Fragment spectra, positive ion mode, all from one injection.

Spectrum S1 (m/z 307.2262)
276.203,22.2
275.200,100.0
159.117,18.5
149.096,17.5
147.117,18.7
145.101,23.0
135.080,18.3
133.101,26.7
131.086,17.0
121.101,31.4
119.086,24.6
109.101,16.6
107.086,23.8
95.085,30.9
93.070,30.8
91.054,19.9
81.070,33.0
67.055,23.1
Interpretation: Composition C19H31O3+; not identified further. RT = 4.9 min.
Peak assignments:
  67.055 C5H7+
  81.070 C6H9+
  91.054 C7H7+
  93.070 C7H9+
  95.085 C7H11+
  107.086 C8H11+
  109.101 C8H13+ loss of C11H18O3
  119.086 C9H11+ loss of C10H20O3
  121.101 C9H13+ loss of C10H18O3
  131.086 C10H11+ loss of C9H20O3
  133.101 C10H13+ loss of C9H18O3
  135.080 C9H11O+ loss of C10H20O2
  145.101 C11H13+ loss of C8H18O3
  147.117 C11H15+ loss of C8H16O3
  149.096 C10H13O+ loss of C9H18O2
  159.117 C12H15+ loss of C7H16O3
  275.200 C18H27O2+ loss of CH4O

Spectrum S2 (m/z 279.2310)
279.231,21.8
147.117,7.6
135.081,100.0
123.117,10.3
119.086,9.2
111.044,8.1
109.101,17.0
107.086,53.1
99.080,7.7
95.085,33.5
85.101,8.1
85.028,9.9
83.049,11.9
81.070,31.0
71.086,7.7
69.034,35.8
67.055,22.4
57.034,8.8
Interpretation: Composition C18H31O2+; not identified further. RT = 4.9 min.
Peak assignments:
  57.034 C3H5O+
  67.055 C5H7+
  69.034 C4H5O+
  71.086 C5H11+
  81.070 C6H9+ loss of C12H22O2
  83.049 C5H7O+ loss of C13H24O
  85.028 C4H5O2+ loss of C14H26
  85.101 C6H13+ loss of C12H18O2
  95.085 C7H11+ loss of C11H20O2
  99.080 C6H11O+ loss of C12H20O
  107.086 C8H11+ loss of C10H20O2
  109.101 C8H13+ loss of C10H18O2
  111.044 C6H7O2+ loss of C12H24
  119.086 C9H11+ loss of C9H20O2
  123.117 C9H15+ loss of C9H16O2
  135.081 C9H11O+ loss of C9H20O
  147.117 C11H15+ loss of C7H16O2
  279.231 precursor

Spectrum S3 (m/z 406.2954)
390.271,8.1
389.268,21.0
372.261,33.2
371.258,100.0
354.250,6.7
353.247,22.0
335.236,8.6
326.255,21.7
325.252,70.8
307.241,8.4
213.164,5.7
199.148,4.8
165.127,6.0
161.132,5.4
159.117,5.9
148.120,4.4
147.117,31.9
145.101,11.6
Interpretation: C24H40NO4+; most likely C24H36O4 as [M+NH4]+. No structure assigned. Class: Steroids and steroid derivatives. RT = 4.9 min.
Ranked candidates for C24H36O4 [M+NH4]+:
  3,12-Diketocholanic acid, CC(CCC(=O)O)C1CCC2C3CCC4CC(=O)CCC4(C)C3CC(=O)C12C (45%)
  3,7-Diketocholanic acid, CC(CCC(=O)O)C1CCC2C3C(=O)CC4CC(=O)CCC4(C)C3CCC12C (7%)
  none of these (48%)
Peak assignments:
  145.101 C11H13+
  147.117 C11H15+
  159.117 C12H15+
  161.132 C12H17+
  165.127 C11H17O+
  199.148 C15H19+
  213.164 C16H21+ loss of C8H19NO4
  307.241 C23H31+ loss of CH9NO4
  325.252 C23H33O+ loss of CH7NO3
  335.236 C24H31O+ loss of H9NO3
  353.247 C24H33O2+ loss of 2 H2O + NH3
  371.258 C24H35O3+ loss of H2O + NH3
  389.268 C24H37O4+ loss of NH3

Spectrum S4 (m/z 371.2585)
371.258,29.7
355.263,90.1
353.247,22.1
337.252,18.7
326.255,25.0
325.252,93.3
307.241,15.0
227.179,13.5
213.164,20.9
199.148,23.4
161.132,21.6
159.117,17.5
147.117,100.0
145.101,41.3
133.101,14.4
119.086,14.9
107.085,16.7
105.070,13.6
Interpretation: Composition C24H35O3+; not identified further. Class: Steroids and steroid derivatives. RT = 4.9 min.
Peak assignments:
  105.070 C8H9+
  107.085 C8H11+
  119.086 C9H11+
  133.101 C10H13+
  145.101 C11H13+
  147.117 C11H15+
  159.117 C12H15+
  161.132 C12H17+
  199.148 C15H19+ loss of C9H16O3
  213.164 C16H21+ loss of C8H14O3
  227.179 C17H23+ loss of C7H12O3
  307.241 C23H31+ loss of CH2O2 + H2O
  325.252 C23H33O+ loss of CH2O2
  353.247 C24H33O2+ loss of H2O
  371.258 precursor

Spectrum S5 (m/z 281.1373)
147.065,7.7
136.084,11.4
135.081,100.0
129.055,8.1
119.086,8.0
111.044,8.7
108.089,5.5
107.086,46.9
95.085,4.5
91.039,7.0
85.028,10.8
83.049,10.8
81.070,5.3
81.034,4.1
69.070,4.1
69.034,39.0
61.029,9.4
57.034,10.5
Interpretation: Composition C15H21O5+; not identified further. RT = 4.9 min.
Ranked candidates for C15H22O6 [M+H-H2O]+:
  Cc1ccc(C2OC(CO)C(O)C(C(O)CO)O2)cc1C (27%)
  Cc1ccc(C2OCC(O)C(C(O)C(O)CO)O2)cc1C (9%)
  Cc1ccc(C2OCC(O)C(C(O)C(O)CO)O2)c(C)c1 (7%)
  none of these (57%)
Peak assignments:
  57.034 C3H5O+
  61.029 C2H5O2+
  69.034 C4H5O+
  69.070 C5H9+
  81.034 C5H5O+
  81.070 C6H9+
  83.049 C5H7O+ loss of C10H14O4
  85.028 C4H5O2+ loss of C11H16O3
  91.039 C3H7O3+ loss of C12H14O2
  95.085 C7H11+ loss of C8H10O5
  107.086 C8H11+ loss of C7H10O5
  111.044 C6H7O2+ loss of C9H14O3
  119.086 C9H11+ loss of C6H10O5
  129.055 C6H9O3+ loss of C9H12O2
  135.081 C9H11O+ loss of C6H10O4
  147.065 C6H11O4+ loss of C9H10O

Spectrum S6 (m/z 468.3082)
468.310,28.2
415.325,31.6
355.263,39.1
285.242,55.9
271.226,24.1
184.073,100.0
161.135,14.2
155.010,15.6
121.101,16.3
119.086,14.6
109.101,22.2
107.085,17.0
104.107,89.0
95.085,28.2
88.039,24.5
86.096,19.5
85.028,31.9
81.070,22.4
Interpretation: LPC 14:0, C22H46NO7P, [M+H]+; lysophosphatidylcholine by its class-specific fragments. RT = 4.9 min.
Peak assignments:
  81.070 C6H9+
  85.028 C4H5O2+
  86.096 C5H12N+
  88.039 C3H6NO2+
  95.085 C7H11+
  104.107 C5H14NO+
  107.085 C8H11+
  109.101 C8H13+
  119.086 C9H11+
  121.101 C9H13+
  155.010 C3H8O5P+
  184.073 C5H15NO4P+
  271.226 C16H31O3+ loss of C6H16NO4P
  285.242 C17H33O3+ loss of C5H14NO4P
  468.310 precursor

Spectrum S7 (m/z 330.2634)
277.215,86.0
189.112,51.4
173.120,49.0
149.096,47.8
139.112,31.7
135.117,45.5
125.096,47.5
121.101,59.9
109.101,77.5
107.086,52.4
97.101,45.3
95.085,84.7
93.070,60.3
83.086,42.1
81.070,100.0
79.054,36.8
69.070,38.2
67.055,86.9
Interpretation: Composition C18H36NO4+; not identified further. RT = 5.0 min.
Peak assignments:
  67.055 C5H7+
  69.070 C5H9+
  79.054 C6H7+
  81.070 C6H9+
  83.086 C6H11+
  93.070 C7H9+
  95.085 C7H11+
  97.101 C7H13+
  107.086 C8H11+
  109.101 C8H13+
  121.101 C9H13+
  125.096 C8H13O+
  135.117 C10H15+ loss of C8H21NO4
  139.112 C9H15O+ loss of C9H21NO3
  149.096 C10H13O+ loss of C8H23NO3
  173.120 C12H15N+•
  189.112 C9H17O4+ loss of C9H19N
  277.215 C18H29O2+ loss of 2 H2O + NH3

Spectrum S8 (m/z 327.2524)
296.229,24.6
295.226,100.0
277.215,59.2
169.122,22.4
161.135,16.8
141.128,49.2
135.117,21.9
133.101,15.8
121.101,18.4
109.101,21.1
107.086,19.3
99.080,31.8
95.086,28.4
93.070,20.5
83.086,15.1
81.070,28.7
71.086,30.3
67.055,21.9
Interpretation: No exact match. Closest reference: FA 18:1;O methyl ester ([M+H-H2O]+ 295.2632), shifted by +31.9898 (+O2). That gives C19H35O4+. The scaffold is a hypothesis. RT = 5.0 min.
Peak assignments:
  67.055 C5H7+
  71.086 C5H11+
  81.070 C6H9+
  83.086 C6H11+
  93.070 C7H9+
  95.086 C7H11+
  107.086 C8H11+
  109.101 C8H13+
  121.101 C9H13+
  133.101 C10H13+ loss of C9H22O4
  135.117 C10H15+ loss of C9H20O4
  169.122 C10H17O2+ loss of C9H18O2
  277.215 C18H29O2+ loss of CH6O2
  295.226 C18H31O3+ loss of CH4O

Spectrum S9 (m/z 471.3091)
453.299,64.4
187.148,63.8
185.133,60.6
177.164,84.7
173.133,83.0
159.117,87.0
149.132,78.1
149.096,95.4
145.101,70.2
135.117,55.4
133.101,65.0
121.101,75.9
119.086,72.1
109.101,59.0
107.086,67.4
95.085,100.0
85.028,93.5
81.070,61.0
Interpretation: C29H43O5+; most likely C29H42O5 as [M+H]+. No structure assigned. RT = 5.0 min.
Peak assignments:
  81.070 C6H9+
  85.028 C4H5O2+
  95.085 C7H11+
  107.086 C8H11+
  109.101 C8H13+
  119.086 C9H11+
  121.101 C9H13+
  133.101 C10H13+
  135.117 C10H15+
  145.101 C11H13+
  149.096 C10H13O+
  149.132 C11H17+
  159.117 C12H15+
  173.133 C13H17+
  177.164 C13H21+
  185.133 C14H17+
  187.148 C14H19+
  453.299 C29H41O4+ loss of H2O

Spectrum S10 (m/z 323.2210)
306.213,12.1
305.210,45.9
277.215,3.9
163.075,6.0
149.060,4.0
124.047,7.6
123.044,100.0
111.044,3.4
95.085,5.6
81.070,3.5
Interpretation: Composition C19H31O4+; not identified further. RT = 5.0 min.
Peak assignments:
  95.085 C7H11+
  123.044 C7H7O2+
  163.075 C10H11O2+ loss of C9H20O2
  305.210 C19H29O3+ loss of H2O

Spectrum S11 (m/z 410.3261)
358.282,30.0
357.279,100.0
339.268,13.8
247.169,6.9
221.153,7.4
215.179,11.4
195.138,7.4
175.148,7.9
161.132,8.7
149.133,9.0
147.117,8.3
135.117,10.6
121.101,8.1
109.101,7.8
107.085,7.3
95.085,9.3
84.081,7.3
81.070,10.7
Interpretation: Composition C24H44NO4+; not identified further. Class: Steroids and steroid derivatives. RT = 5.0 min.
Peak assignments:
  81.070 C6H9+
  95.085 C7H11+
  107.085 C8H11+
  109.101 C8H13+
  121.101 C9H13+
  135.117 C10H15+
  147.117 C11H15+
  149.133 C11H17+
  161.132 C12H17+
  175.148 C13H19+
  195.138 C12H19O2+
  215.179 C16H23+ loss of C8H21NO4
  221.153 C14H21O2+ loss of C10H23NO2
  339.268 C24H35O+ loss of H9NO3
  357.279 C24H37O2+ loss of 2 H2O + NH3

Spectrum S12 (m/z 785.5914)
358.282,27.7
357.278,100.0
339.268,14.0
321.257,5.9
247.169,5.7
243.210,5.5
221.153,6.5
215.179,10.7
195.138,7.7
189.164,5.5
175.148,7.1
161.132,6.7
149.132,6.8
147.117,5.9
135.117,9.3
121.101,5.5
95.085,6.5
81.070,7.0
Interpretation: Composition C48H81O8+; not identified further. Class: Steroids and steroid derivatives. RT = 5.0 min.
Ranked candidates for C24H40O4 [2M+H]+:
  ChenoDeoxyCholic acid, CC(CCC(=O)O)C1CCC2C3C(O)CC4CC(O)CCC4(C)C3CCC12C (26%)
  Deoxycholic acid, CC(CCC(=O)O)C1CCC2C3CCC4CC(O)CCC4(C)C3CC(O)C12C (20%)
  Hyodeoxycholic acid, CC(CCC(=O)O)C1CCC2C3CC(O)C4CC(O)CCC4(C)C3CCC12C (14%)
  1beta,3alpha-Dihydroxy-5beta-cholan-24-oic Acid, CC(CCC(=O)O)C1CCC2C3CCC4CC(O)CC(O)C4(C)C3CCC12C (9%)
  CC(CCC(=O)O)C1CCC2C3CCC4CC(O)CCC4(C)C3C(O)CC12C (8%)
  none of these (23%)
Peak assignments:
  81.070 C6H9+
  95.085 C7H11+
  121.101 C9H13+
  135.117 C10H15+
  147.117 C11H15+
  149.132 C11H17+
  161.132 C12H17+
  175.148 C13H19+
  189.164 C14H21+
  195.138 C12H19O2+
  215.179 C16H23+
  221.153 C14H21O2+
  243.210 C18H27+
  247.169 C16H23O2+
  321.257 C24H33+
  339.268 C24H35O+
  357.278 C24H37O2+

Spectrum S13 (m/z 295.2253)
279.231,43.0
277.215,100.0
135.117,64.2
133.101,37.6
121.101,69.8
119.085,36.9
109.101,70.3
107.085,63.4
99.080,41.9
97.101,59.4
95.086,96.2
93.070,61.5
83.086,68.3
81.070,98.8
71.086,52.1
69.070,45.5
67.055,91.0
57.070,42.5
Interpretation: Composition C18H31O3+; not identified further. RT = 5.0 min.
Peak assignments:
  57.070 C4H9+
  67.055 C5H7+
  69.070 C5H9+
  71.086 C5H11+
  81.070 C6H9+
  83.086 C6H11+
  93.070 C7H9+
  95.086 C7H11+
  97.101 C7H13+ loss of C11H18O3
  99.080 C6H11O+ loss of C12H20O2
  107.085 C8H11+ loss of C10H20O3
  109.101 C8H13+ loss of C10H18O3
  119.085 C9H11+ loss of C9H20O3
  121.101 C9H13+ loss of C9H18O3
  133.101 C10H13+ loss of C8H18O3
  135.117 C10H15+ loss of C8H16O3
  277.215 C18H29O2+ loss of H2O

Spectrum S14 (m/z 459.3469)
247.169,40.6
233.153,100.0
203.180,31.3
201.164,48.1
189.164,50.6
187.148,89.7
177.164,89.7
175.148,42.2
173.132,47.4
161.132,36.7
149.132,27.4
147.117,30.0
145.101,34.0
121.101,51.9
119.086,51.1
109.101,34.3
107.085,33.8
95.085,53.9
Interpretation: C29H47O4+; most likely C29H46O4 as [M+H]+. No structure assigned. Class: Prenol lipids. RT = 5.1 min.
Peak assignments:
  95.085 C7H11+
  107.085 C8H11+
  109.101 C8H13+
  119.086 C9H11+
  121.101 C9H13+
  145.101 C11H13+
  147.117 C11H15+
  149.132 C11H17+
  161.132 C12H17+
  173.132 C13H17+
  175.148 C13H19+
  177.164 C13H21+
  187.148 C14H19+
  189.164 C14H21+
  201.164 C15H21+
  203.180 C15H23+
  233.153 C15H21O2+
  247.169 C16H23O2+

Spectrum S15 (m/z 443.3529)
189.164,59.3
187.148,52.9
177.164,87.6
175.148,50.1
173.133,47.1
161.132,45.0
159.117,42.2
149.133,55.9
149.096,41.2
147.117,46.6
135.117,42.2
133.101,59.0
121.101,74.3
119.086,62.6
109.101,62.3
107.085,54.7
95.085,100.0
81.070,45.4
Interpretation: Level 3: related to the [M+H]+ ion of Soyaspongenol C, CC1(C)C=CC2(C)CCC3(C)C(=CCC4C5(C)CCC(O)C(C)(CO)C5CCC43C)C2C1, with +O -CH2 (+1.9793 Da). So [M+H]+ of C29H46O3. Treat the relationship as a lead only. RT = 5.1 min.
Peak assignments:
  81.070 C6H9+
  95.085 C7H11+
  107.085 C8H11+
  109.101 C8H13+
  119.086 C9H11+
  121.101 C9H13+
  133.101 C10H13+
  135.117 C10H15+
  147.117 C11H15+
  149.096 C10H13O+
  149.133 C11H17+
  159.117 C12H15+
  161.132 C12H17+
  173.133 C13H17+
  175.148 C13H19+
  177.164 C13H21+
  187.148 C14H19+
  189.164 C14H21+

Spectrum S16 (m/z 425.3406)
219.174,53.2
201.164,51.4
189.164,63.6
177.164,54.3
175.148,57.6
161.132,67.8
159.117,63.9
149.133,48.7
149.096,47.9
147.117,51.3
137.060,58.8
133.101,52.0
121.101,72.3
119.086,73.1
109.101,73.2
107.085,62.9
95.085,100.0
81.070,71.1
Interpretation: Composition C29H45O2+; not identified further. RT = 5.1 min.
Peak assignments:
  81.070 C6H9+
  95.085 C7H11+
  107.085 C8H11+
  109.101 C8H13+
  119.086 C9H11+
  121.101 C9H13+
  133.101 C10H13+
  137.060 C8H9O2+
  147.117 C11H15+
  149.096 C10H13O+
  149.133 C11H17+
  159.117 C12H15+
  161.132 C12H17+
  175.148 C13H19+
  177.164 C13H21+
  189.164 C14H21+
  201.164 C15H21+
  219.174 C15H23O+

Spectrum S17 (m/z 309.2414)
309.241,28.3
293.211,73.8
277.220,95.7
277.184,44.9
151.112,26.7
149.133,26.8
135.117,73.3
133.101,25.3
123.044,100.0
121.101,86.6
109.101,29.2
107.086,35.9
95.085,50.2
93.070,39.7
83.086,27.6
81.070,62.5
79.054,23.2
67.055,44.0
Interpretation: Composition C19H33O3+; not identified further. Class: Fatty Acyls. RT = 5.1 min.
Peak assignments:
  67.055 C5H7+
  79.054 C6H7+
  81.070 C6H9+
  83.086 C6H11+
  93.070 C7H9+
  95.085 C7H11+
  107.086 C8H11+
  109.101 C8H13+
  121.101 C9H13+ loss of C10H20O3
  123.044 C7H7O2+ loss of C12H26O
  133.101 C10H13+ loss of C9H20O3
  135.117 C10H15+ loss of C9H18O3
  149.133 C11H17+ loss of C8H16O3
  151.112 C10H15O+ loss of C9H18O2
  293.211 C18H29O3+ loss of CH4
  309.241 precursor

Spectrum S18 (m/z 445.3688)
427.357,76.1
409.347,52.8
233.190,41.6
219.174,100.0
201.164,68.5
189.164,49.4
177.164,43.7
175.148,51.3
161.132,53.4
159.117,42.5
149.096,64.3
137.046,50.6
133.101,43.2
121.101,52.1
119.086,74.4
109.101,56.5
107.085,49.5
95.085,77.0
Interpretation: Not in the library, but it fragments like Allobetulin (CC1(C)CCC23CCC4(C)C(CCC5C6(C)CCC(O)C(C)(C)C6CCC54C)C2C1OC3) offset by +1.9793 = +O -CH2. Ion C29H49O3+, neutral C29H48O3. Treat the relationship as a lead only. RT = 5.1 min.
Peak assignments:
  95.085 C7H11+
  107.085 C8H11+
  109.101 C8H13+
  119.086 C9H11+
  121.101 C9H13+
  133.101 C10H13+
  149.096 C10H13O+
  159.117 C12H15+
  161.132 C12H17+
  175.148 C13H19+
  177.164 C13H21+
  189.164 C14H21+
  201.164 C15H21+
  219.174 C15H23O+
  233.190 C16H25O+
  409.347 C29H45O+ loss of 2 H2O
  427.357 C29H47O2+ loss of H2O

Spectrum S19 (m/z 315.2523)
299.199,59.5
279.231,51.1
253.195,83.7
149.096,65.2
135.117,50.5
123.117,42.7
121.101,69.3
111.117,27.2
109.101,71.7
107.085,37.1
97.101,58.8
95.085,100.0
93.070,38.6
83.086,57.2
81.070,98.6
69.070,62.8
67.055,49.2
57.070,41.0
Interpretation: Composition C18H35O4+; not identified further. RT = 5.1 min.
Peak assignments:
  57.070 C4H9+
  67.055 C5H7+
  69.070 C5H9+
  81.070 C6H9+
  83.086 C6H11+
  93.070 C7H9+
  95.085 C7H11+
  97.101 C7H13+
  107.085 C8H11+
  109.101 C8H13+
  111.117 C8H15+
  121.101 C9H13+ loss of C9H22O4
  123.117 C9H15+ loss of C9H20O4
  135.117 C10H15+ loss of C8H20O4
  149.096 C10H13O+ loss of C8H22O3
  279.231 C18H31O2+ loss of 2 H2O

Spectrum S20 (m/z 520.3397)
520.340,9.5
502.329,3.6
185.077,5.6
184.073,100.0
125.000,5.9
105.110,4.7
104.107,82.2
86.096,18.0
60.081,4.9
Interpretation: Fragments are those of a lysophosphatidylcholine. Mass fits LPC 18:2, C26H50NO7P, as [M+H]+. RT = 5.1 min.
Peak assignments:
  60.081 C3H10N+
  86.096 C5H12N+
  104.107 C5H14NO+
  125.000 C2H6O4P+
  184.073 C5H15NO4P+
  520.340 precursor

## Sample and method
Species: Mus musculus
Acquired on: Q-Exactive
Preparation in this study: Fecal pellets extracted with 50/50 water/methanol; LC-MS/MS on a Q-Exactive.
This injection: dose: 4 weeks; time: collection 1; material: feces; treatment: room air control; genotype: LDLR knockout; cage: 12; extract: 50/50 water/methanol; latitude and longitude as deposited: 32.84 N, 117.26 W; medium: high-fat diet; setting: On counter
Dataset: Mouse Fecal Metabolites
Repository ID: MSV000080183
